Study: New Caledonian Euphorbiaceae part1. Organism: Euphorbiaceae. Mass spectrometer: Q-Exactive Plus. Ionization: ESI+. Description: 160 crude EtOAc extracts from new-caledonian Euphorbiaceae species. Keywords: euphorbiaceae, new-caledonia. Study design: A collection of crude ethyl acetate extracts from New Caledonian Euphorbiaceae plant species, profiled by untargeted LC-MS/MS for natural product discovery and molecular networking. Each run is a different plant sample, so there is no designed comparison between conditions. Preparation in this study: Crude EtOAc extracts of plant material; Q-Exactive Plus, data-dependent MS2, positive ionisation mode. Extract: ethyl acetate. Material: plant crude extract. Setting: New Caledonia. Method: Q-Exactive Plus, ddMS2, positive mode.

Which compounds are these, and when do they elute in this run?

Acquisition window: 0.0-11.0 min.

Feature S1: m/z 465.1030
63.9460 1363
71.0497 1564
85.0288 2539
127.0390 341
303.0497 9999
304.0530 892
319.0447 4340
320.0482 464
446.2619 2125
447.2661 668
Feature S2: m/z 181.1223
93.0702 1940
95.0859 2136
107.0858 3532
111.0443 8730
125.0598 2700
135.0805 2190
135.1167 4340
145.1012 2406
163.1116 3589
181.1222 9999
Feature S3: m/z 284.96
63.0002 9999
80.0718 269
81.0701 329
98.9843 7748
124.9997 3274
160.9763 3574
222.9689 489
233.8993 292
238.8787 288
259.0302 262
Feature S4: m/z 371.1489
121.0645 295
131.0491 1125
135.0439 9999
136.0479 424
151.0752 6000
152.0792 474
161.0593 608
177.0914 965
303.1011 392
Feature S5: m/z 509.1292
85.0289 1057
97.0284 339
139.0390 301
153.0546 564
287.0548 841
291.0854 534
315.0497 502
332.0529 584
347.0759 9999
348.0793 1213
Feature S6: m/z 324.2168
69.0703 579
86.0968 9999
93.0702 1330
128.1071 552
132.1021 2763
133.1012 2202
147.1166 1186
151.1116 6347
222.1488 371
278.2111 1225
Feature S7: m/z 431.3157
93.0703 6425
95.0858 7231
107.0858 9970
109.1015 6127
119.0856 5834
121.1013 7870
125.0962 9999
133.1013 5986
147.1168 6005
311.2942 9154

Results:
S1 (465.1030): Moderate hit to Spiraeoside, c1c(-c2oc3cc(O)cc(O)c3c(=O)c2O)ccc(OC2OC(CO)C(O)C(O)C2O)c1O; C21H20O12 as [M+H]+. The formula is firmer than the structure. Could also be Isoquercitroside (O=c1c(OC2OC(C(O)CO)C(O)C2O)c(-c2ccc(O)c(O)c2)oc2cc(O)cc(O)c12). RT 1.9 min.
Peak assignments: 319.0447: C15H11O8+ (loss of C6H10O4) | 303.0497: C15H11O7+ (loss of C6H10O5) | 85.0288: C4H5O2+ | 71.0497: C4H7O+
S2 (181.1223): Level 4: C11H16O2 | [M+H]+. RT 3.9 min.
Peak assignments: 181.1222: precursor | 163.1116: C11H15O+ (loss of H2O) | 145.1012: C11H13+ (loss of 2 H2O) | 135.1167: C10H15+ (loss of CH2O2) | 135.0805: C9H11O+ (loss of C2H6O) | 125.0598: C7H9O2+ (loss of C4H8) | 111.0443: C6H7O2+ (loss of C5H10) | 107.0858: C8H11+ (loss of C3H6O2) | 95.0859: C7H11+ (loss of C4H6O2) | 93.0702: C7H9+ (loss of C4H8O2)
S3 (284.9600): Neutral formula C6H12Cl3O4P ([M+H]+); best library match Tris(2-chloroethyl) phosphate, SMILES O=P(OCCCl)(OCCCl)OCCCl. RT 3.4 min.
S4 (371.1489): Tentative: 4-(1,3-benzodioxol-5-ylmethyl)-3-[(3,4-dimethoxyphenyl)methyl]oxolan-2-one (C21H22O6, [M+H]+), COc1ccc(CC2C(=O)OCC2Cc2ccc3c(c2)OCO3)cc1OC, or a close isomer. RT 4.4 min.
Peak assignments: 303.1011: C20H15O3+ (loss of CH8O3) | 177.0914: C11H13O2+ (loss of C10H10O4) | 161.0593: C10H9O2+ | 151.0752: C9H11O2+ | 135.0439: C8H7O2+ | 131.0491: C9H7O+
S5 (509.1292): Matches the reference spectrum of Syringetin-3-O-glucoside. Formula C23H24O13, ion [M+H]+, structure COc1cc(-c2oc3cc(O)cc(O)c3c(=O)c2OC2OC(CO)C(O)C(O)C2O)cc(OC)c1O. Isomers are not excluded. RT 2.2 min.
Peak assignments: 347.0759: C17H15O8+ (loss of C6H10O5) | 315.0497: C16H11O7+ (loss of C7H14O6) | 287.0548: C15H11O6+ | 153.0546: C8H9O3+ | 139.0390: C7H7O3+ | 97.0284: C5H5O2+ | 85.0289: C4H5O2+
S6 (324.2168): JA-L-Ile, C18H29NO4, [M+H]+, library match (level 2). SMILES CCC=CCC1C(=O)CCC1CC(=O)NC(C(=O)O)C(C)CC No standard was run, so an isomer is possible. RT 4.0 min.
Peak assignments: 278.2111: C17H28NO2+ (loss of CH2O2) | 222.1488: C13H20NO2+ (loss of C5H10O2) | 151.1116: C10H15O+ (loss of C8H15NO3) | 147.1166: C11H15+ (loss of C7H15NO4) | 133.1012: C10H13+ (loss of C8H17NO4) | 132.1021: C6H14NO2+ (loss of C12H16O2) | 128.1071: C7H14NO+ (loss of C11H16O3) | 93.0702: C7H9+ | 86.0968: C5H12N+ | 69.0703: C5H9+
S7 (431.3157): Formula C27H42O4, ion [M+H]+. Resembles Hecogenin (CC1CCC2(OC1)OC1CC3C4CCC5CC(O)CCC5(C)C4CC(=O)C3(C)C1C2C) but not peak for peak; possibly an isomer. RT 7.2 min.
Peak assignments: 311.2942: C20H39O2+ (loss of C7H4O2) | 147.1168: C11H15+ | 133.1013: C10H13+ | 125.0962: C8H13O+ | 119.0856: C9H11+ | 109.1015: C8H13+ | 107.0858: C8H11+ | 95.0858: C7H11+ | 93.0703: C7H9+
